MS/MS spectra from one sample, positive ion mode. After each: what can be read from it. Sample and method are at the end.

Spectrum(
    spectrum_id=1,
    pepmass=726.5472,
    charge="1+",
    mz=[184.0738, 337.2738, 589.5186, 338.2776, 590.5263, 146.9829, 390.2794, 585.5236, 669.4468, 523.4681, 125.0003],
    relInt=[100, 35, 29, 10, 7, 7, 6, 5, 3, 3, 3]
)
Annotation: C41H77NO7P+; most likely C41H76NO7P as [M+H]+. No structure assigned. Class: Glycerophospholipids. Estimated probability 0.97. Elutes at 10.2 min.
Annotated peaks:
- 184.0738 C5H15NO4P+
- 337.2738 C21H37O3+
- 390.2794 C27H36NO+
- 585.5236 C39H69O3+
- 589.5186 C38H69O4+
- 590.5263 C34H73NO4P+

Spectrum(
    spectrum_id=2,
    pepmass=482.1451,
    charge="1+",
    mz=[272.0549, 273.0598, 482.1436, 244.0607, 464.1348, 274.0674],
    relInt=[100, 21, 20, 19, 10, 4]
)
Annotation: Composition C25H24NO9+; not identified further. Estimated probability 0.98. Elutes at 5.8 min.
Annotated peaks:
- 244.0607 C13H10NO4+
- 272.0549 C14H10NO5+
- 464.1348 C25H22NO8+
- 482.1436 C25H24NO9+ precursor

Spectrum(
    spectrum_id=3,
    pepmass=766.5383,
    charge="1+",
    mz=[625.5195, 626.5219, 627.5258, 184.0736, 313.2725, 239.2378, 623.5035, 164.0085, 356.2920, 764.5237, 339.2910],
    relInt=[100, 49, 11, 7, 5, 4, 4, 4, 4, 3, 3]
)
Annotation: Composition C43H77NO8P+; not identified further. Estimated probability 0.99. Elutes at 9.4 min.
Annotated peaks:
- 184.0736 C5H15NO4P+
- 313.2725 C19H37O3+
- 623.5035 C41H67O4+
- 625.5195 C41H69O4+

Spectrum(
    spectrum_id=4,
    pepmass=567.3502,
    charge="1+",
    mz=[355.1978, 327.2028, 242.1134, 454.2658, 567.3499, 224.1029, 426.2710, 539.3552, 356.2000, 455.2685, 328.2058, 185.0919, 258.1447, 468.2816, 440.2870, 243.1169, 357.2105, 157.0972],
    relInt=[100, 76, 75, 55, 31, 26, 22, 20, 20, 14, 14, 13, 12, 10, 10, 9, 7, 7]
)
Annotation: C27H47N6O7+; most likely C27H46N6O7 as [M+H]+. No structure assigned. Class: Carboxylic acids and derivatives. Estimated probability 1.00. Elutes at 4.8 min.
Annotated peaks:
- 157.0972 C7H13N2O2+
- 185.0919 C8H13N2O3+
- 224.1029 C10H14N3O3+
- 242.1134 C10H16N3O4+
- 258.1447 C11H20N3O4+
- 327.2028 C15H27N4O4+
- 355.1978 C16H27N4O5+
- 426.2710 C20H36N5O5+
- 440.2870 C21H38N5O5+
- 454.2658 C21H36N5O6+
- 468.2816 C22H38N5O6+
- 539.3552 C26H47N6O6+
- 567.3499 C27H47N6O7+ precursor
Candidates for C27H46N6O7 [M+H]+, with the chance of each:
- 0.09 Cyclo(glycylleucylvalylleucylprolylseryl), CC(C)CC1N=C(O)C(C(C)C)N=C(O)C(CC(C)C)N=C(O)CN=C(O)C(CO)N=C(O)C2CCCN2C1=O
- 0.06 CCC(C)C1NC(=O)CNC(=O)C(CO)NC(=O)C2CCCN2C(=O)C(C(C)CC)NC(=O)C(C(C)C)NC1=O (in silico)
- 0.85 none of these

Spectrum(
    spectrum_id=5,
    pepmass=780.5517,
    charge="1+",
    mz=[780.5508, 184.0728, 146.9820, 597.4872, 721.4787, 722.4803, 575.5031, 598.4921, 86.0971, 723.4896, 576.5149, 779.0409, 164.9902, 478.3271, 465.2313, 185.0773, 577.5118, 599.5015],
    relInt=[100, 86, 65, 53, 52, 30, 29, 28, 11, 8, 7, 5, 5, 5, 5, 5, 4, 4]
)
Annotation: Composition C42H80NNaO8P+; not identified further. Class: Glycerophospholipids. Estimated probability 0.98. Elutes at 11.0 min.
Annotated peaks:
- 86.0971 C5H12N+
- 146.9820 C2H5NaO4P+
- 575.5031 C37H67O4+
- 576.5149 C40H66NO+
- 598.4921 C33H70NNaO4P+
- 721.4787 C39H71NaO8P+
- 780.5508 C42H80NNaO8P+ precursor

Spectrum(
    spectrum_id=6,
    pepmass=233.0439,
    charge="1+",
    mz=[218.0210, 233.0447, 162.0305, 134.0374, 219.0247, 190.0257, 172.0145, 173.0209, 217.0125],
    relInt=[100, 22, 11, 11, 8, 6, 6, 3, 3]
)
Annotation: C12H9O5+; most likely C12H8O5 as [M+H]+. No structure assigned. Estimated probability 0.99. Elutes at 6.5 min.
Annotated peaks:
- 162.0305 C9H6O3+•
- 218.0210 C11H6O5+•
- 233.0447 C12H9O5+ precursor
Candidates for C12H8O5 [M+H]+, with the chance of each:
- 0.05 8-Hydroxybergapten, COc1c2ccoc2c(O)c2oc(=O)ccc12
- 0.05 5-Hydroxyxanthotoxin, COc1c2occc2c(O)c2ccc(=O)oc12
- 0.03 6-hydroxy-5-methoxyfuro[2,3-h]chromen-2-one, COc1c(O)c2occc2c2oc(=O)ccc12 (in silico)
- 0.87 none of these

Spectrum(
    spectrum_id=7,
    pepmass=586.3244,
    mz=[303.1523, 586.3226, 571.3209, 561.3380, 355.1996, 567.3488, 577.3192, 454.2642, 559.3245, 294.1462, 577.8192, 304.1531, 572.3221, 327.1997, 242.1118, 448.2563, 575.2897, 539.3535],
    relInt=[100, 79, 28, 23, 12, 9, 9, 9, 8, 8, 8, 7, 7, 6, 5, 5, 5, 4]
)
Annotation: Not annotated. Elutes at 4.7 min.

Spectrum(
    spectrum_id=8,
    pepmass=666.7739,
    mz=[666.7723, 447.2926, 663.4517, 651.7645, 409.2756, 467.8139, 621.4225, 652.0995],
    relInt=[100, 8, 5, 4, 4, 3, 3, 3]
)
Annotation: No annotation. Elutes at 11.7 min.

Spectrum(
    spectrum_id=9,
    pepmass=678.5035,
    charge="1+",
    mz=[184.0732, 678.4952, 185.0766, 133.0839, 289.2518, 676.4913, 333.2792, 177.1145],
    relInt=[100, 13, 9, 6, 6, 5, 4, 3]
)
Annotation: Lipid PC 28:0 (C36H72NO8P, [M+H]+); chains and positions are not fixed. Estimated probability 0.94. Elutes at 8.5 min.
Annotated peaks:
- 184.0732 C5H15NO4P+
- 289.2518 C20H33O+
- 333.2792 C22H37O2+

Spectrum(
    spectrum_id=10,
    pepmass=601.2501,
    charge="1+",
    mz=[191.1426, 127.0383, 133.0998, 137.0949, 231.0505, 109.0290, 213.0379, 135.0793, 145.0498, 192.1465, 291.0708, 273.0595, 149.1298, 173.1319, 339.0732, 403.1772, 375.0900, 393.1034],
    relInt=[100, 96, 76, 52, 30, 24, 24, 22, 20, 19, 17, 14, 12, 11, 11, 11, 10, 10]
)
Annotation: C28H41O14+; most likely C28H40O14 as [M+H]+. No structure assigned. Estimated probability 0.95. Elutes at 4.6 min.
Annotated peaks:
- 109.0290 C6H5O2+
- 127.0383 C6H7O3+
- 145.0498 C6H9O4+
- 173.1319 C13H17+
- 191.1426 C13H19O+
- 231.0505 C9H11O7+
- 273.0595 C11H13O8+
- 291.0708 C11H15O9+
- 393.1034 C15H21O12+
Candidates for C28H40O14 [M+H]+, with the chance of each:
- 0.19 CC1=CC(=O)CC(C)(C)C1C=CC(C)OC1OC(COC(=O)CC(=O)O)C(O)C(OC(=O)CC(C)(O)CC(=O)O)C1O (in silico)
- 0.81 none of these

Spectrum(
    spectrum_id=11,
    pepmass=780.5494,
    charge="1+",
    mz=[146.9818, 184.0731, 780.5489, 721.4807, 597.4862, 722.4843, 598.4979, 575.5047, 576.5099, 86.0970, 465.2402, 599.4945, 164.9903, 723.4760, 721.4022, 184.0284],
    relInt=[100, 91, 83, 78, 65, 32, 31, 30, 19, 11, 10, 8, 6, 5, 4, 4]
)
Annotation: Composition C42H80NNaO8P+; not identified further. Estimated probability 0.98. Elutes at 11.5 min.
Annotated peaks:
- 86.0970 C5H12N+
- 146.9818 C2H5NaO4P+
- 575.5047 C37H67O4+
- 780.5489 C42H80NNaO8P+ precursor

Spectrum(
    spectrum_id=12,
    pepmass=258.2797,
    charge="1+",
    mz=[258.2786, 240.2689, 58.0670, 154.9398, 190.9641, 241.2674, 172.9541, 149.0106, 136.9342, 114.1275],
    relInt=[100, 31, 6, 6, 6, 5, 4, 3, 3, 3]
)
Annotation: C16H36NO+; most likely C16H35NO as [M+H]+. No structure assigned. Estimated probability 0.92. Elutes at 6.8 min.
Annotated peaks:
- 114.1275 C7H16N+
- 240.2689 C16H34N+
- 258.2786 C16H36NO+ precursor

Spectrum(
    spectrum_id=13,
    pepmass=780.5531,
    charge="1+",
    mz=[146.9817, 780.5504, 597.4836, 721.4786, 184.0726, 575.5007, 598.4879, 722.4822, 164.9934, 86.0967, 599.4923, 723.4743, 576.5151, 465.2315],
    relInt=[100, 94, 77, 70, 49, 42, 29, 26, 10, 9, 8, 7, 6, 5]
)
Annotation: C42H80NNaO8P+; most likely C42H80NO8P as [M+Na]+. No structure assigned. Class: Glycerophospholipids. Estimated probability 0.95. Elutes at 12.1 min.
Annotated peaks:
- 86.0967 C5H12N+
- 146.9817 C2H5NaO4P+
- 576.5151 C40H66NO+
- 721.4786 C39H71NaO8P+
- 780.5504 C42H80NNaO8P+ precursor

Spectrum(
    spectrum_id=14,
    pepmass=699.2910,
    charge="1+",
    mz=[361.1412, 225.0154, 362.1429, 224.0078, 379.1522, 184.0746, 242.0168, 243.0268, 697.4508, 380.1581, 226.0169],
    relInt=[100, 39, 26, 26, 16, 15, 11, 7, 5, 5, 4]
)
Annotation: Composition C42H44NaO8+; not identified further. Estimated probability 0.98. Elutes at 8.1 min.
Annotated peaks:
- 225.0154 C11H6NaO4+
- 243.0268 C11H8NaO5+
- 361.1412 C21H22NaO4+

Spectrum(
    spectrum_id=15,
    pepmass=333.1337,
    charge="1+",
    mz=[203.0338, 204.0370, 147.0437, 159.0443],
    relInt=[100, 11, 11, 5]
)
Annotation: C18H21O6+; most likely C18H20O6 as [M+H]+. No structure assigned. Estimated probability 0.99. Elutes at 5.9 min.
Annotated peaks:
- 147.0437 C9H7O2+
- 159.0443 C10H7O2+
- 203.0338 C11H7O4+
Candidates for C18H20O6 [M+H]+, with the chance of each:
- 0.30 CCOC(C)(C)C(O)COc1c2ccoc2cc2oc(=O)ccc12
- 0.03 CCOC(COc1c2ccoc2cc2oc(=O)ccc12)C(C)(C)O (in silico)
- 0.67 none of these

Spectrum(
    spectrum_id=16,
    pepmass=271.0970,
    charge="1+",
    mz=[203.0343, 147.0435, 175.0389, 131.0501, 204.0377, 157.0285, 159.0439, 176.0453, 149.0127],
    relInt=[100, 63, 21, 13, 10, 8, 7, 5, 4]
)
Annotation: [M+H]+ of Imperatorin (C16H14O4); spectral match. CC(C)=CCOc1c2occc2cc2ccc(=O)oc12 The spectrum does not separate it from isoimperatorin (CC(C)=CCOc1c2ccoc2cc2oc(=O)ccc12). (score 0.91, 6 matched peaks). Elutes at 6.4 min.
Annotated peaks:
- 147.0435 C9H7O2+
- 159.0439 C10H7O2+
- 175.0389 C10H7O3+
- 203.0343 C11H7O4+

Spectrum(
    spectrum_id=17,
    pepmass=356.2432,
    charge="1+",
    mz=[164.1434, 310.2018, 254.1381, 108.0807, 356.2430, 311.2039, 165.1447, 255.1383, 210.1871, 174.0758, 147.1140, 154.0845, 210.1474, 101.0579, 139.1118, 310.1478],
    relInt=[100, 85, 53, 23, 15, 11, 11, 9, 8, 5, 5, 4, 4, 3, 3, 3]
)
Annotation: C19H34NO5+; most likely C19H33NO5 as [M+H]+. No structure assigned. Estimated probability 0.94. Elutes at 4.8 min.
Annotated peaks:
- 108.0807 C7H10N+
- 164.1434 C11H18N+
- 174.0758 C7H12NO4+
- 254.1381 C13H20NO4+
- 310.2018 C17H28NO4+
- 356.2430 C19H34NO5+ precursor

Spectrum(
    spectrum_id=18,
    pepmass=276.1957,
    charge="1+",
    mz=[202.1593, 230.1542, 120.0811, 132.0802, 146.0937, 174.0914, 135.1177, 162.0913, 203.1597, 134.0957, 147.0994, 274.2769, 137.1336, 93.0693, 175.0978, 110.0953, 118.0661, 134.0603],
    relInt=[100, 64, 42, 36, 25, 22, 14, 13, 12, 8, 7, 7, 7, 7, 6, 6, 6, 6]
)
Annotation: Composition C17H26NO2+; not identified further. Estimated probability 0.99. Elutes at 6.3 min.
Annotated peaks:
- 93.0693 C7H9+
- 120.0811 C8H10N+
- 132.0802 C9H10N+
- 134.0603 C8H8NO+
- 134.0957 C9H12N+
- 162.0913 C10H12NO+
- 174.0914 C11H12NO+
- 202.1593 C14H20N+
- 230.1542 C15H20NO+

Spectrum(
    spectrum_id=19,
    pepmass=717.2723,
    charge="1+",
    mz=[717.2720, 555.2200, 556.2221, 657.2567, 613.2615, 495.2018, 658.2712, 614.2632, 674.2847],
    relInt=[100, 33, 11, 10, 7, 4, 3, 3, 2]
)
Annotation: C34H46NaO15+; most likely C34H46O15 as [M+Na]+. No structure assigned. Estimated probability 0.98. Elutes at 5.2 min.
Annotated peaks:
- 495.2018 C28H31O8+
- 555.2200 C28H36NaO10+
- 717.2720 C34H46NaO15+ precursor
Candidates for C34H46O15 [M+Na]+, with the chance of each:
- 0.23 Nomilin glucoside, CC(=O)OC1CC(=O)OC(C)(C)C2CC(=O)C3(C)C(CCC(C)(C(OC4OC(CO)C(O)C(O)C4O)c4ccoc4)C34OC4C(=O)O)C12C
- 0.04 CC(=O)OC(CC(=O)O)C1(C)C(C(C)(C)OC2OC(CO)C(O)C(O)C2O)CC(=O)C2(C)C1CCC1(C)C(c3ccoc3)OC(=O)C3OC312
- 0.73 none of these

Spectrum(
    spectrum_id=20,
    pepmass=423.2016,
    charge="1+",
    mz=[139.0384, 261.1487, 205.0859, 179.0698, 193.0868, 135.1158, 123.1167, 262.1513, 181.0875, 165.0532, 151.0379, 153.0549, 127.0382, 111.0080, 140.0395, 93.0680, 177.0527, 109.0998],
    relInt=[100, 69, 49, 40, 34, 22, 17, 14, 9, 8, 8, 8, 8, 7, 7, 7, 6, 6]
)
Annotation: Composition C22H31O8+; not identified further. Estimated probability 0.97. Elutes at 5.4 min.
Annotated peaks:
- 111.0080 C5H3O3+
- 123.1167 C9H15+
- 127.0382 C6H7O3+
- 135.1158 C10H15+
- 139.0384 C7H7O3+
- 151.0379 C8H7O3+
- 153.0549 C8H9O3+
- 179.0698 C10H11O3+
- 205.0859 C12H13O3+
- 261.1487 C16H21O3+

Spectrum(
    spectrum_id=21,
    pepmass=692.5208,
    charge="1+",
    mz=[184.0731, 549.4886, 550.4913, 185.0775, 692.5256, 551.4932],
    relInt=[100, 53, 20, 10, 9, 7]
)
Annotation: Lipid: PC 29:0 (C37H74NO8P, [M+H]+). Elutes at 9.3 min.
Annotated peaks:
- 184.0731 C5H15NO4P+
- 549.4886 C35H65O4+
- 692.5256 C37H75NO8P+ precursor

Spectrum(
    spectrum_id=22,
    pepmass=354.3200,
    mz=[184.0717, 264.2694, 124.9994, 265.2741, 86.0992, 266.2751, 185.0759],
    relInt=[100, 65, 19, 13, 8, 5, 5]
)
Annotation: Unknown. Elutes at 9.4 min.

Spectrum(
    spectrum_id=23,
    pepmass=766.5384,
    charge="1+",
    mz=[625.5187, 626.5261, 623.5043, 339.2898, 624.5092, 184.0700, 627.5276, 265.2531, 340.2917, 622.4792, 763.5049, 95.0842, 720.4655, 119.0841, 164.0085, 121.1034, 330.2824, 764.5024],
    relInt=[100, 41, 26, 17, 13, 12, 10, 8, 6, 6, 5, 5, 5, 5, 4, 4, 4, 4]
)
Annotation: Composition C43H77NO8P+; not identified further. Class: Glycerophospholipids. Estimated probability 0.99. Elutes at 8.7 min.
Annotated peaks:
- 265.2531 C18H33O+
- 339.2898 C21H39O3+
- 622.4792 C33H69NO7P+
- 623.5043 C41H67O4+
- 624.5092 C37H71NO4P+
- 625.5187 C41H69O4+
- 626.5261 C37H73NO4P+

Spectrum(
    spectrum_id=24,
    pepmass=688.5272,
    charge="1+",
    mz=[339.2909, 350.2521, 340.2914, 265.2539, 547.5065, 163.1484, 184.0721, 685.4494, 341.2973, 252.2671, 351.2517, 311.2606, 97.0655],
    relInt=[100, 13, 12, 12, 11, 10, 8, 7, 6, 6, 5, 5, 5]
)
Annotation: Composition C38H75NO7P+; not identified further. Estimated probability 0.99. Elutes at 10.3 min.
Annotated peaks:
- 97.0655 C6H9O+
- 163.1484 C12H19+
- 339.2909 C24H37N+•
- 351.2517 C21H35O4+
- 547.5065 C36H67O3+

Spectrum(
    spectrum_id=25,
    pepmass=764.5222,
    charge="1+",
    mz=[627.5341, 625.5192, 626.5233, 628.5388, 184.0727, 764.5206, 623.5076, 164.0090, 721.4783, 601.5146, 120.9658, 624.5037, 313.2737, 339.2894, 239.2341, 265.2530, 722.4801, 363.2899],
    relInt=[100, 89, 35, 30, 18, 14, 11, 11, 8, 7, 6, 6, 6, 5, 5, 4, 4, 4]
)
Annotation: Composition C41H76NNaO8P+; not identified further. This ion alone may not settle the call. Estimated probability 0.95. Elutes at 10.0 min.
Annotated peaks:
- 164.0090 C2H8NNaO4P+
- 265.2530 C18H33O+
- 313.2737 C19H37O3+
- 339.2894 C21H39O3+
- 601.5146 C37H70NaO4+
- 721.4783 C39H71NaO8P+
- 764.5206 C41H76NNaO8P+ precursor

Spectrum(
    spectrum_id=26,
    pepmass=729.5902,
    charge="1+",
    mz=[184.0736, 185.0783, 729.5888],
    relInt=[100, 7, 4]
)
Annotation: SM 36:2;O2, C41H81N2O6P, [M+H]+; sphingomyelin by its class-specific fragments. Elutes at 9.7 min.
Annotated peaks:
- 184.0736 C5H15NO4P+
- 729.5888 C41H82N2O6P+ precursor

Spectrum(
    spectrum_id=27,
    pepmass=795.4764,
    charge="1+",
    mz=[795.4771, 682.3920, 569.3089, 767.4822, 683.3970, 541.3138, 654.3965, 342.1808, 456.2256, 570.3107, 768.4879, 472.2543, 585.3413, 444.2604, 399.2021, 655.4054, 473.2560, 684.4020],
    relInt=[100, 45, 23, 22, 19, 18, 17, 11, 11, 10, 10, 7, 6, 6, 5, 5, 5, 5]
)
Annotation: C41H63N8O8+; most likely C41H62N8O8 as [M+H]+. No structure assigned. Estimated probability 0.99. Elutes at 6.1 min.
Annotated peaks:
- 342.1808 C19H24N3O3+
- 472.2543 C24H34N5O5+
- 654.3965 C34H52N7O6+
- 655.4054 C36H55N4O7+
- 682.3920 C35H52N7O7+
- 767.4822 C40H63N8O7+
- 795.4771 C41H63N8O8+ precursor
Candidates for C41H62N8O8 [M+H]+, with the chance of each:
- 0.20 CC(C)CC1N=C(O)C(CC(C)C)N=C(O)C(CC(C)C)N=C(O)CN=C(O)CN=C(O)C(Cc2ccccc2)N=C(O)C2CCCN2C(=O)C2CCCN2C1=O
- 0.05 CCC(C)C1N=C(O)C(CC(C)C)N=C(O)C(CC(C)C)N=C(O)CN=C(O)CN=C(O)C(Cc2ccccc2)N=C(O)C2CCCN2C(=O)C2CCCN2C1=O (in silico)
- 0.05 CCC(C)C1N=C(O)C(CC(C)C)N=C(O)CN=C(O)CN=C(O)C(Cc2ccccc2)N=C(O)C2CCCN2C(=O)C2CCCN2C(=O)C(CC(C)C)N=C1O (in silico)
- 0.03 CCC(C)C1N=C(O)CN=C(O)CN=C(O)C(Cc2ccccc2)N=C(O)C2CCCN2C(=O)C2CCCN2C(=O)C(CC(C)C)N=C(O)C(CC(C)C)N=C1O (in silico)
- 0.67 none of these

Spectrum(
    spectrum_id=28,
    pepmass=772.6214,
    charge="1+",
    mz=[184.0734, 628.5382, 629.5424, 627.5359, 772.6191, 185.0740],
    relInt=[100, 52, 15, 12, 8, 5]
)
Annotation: [M+H]+ of PC O-36:2, C44H86NO7P (rule-based lipid annotation). Only the total of carbons and double bonds is known. Elutes at 9.9 min.
Annotated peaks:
- 184.0734 C5H15NO4P+
- 627.5359 C41H71O4+
- 772.6191 C44H87NO7P+ precursor

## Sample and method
Source given for the study: food metagenome
Acquired on: maXis
Study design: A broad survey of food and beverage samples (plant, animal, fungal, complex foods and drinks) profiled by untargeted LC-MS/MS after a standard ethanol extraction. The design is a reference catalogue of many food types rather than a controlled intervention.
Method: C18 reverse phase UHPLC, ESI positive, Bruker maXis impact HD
Food category: food_source_plant
Setting: solid material, frozen
Material: Lemon_raw
Extract: ethanol-water (19:1)
Study: GFOP - Food - Beverage - Data set 1
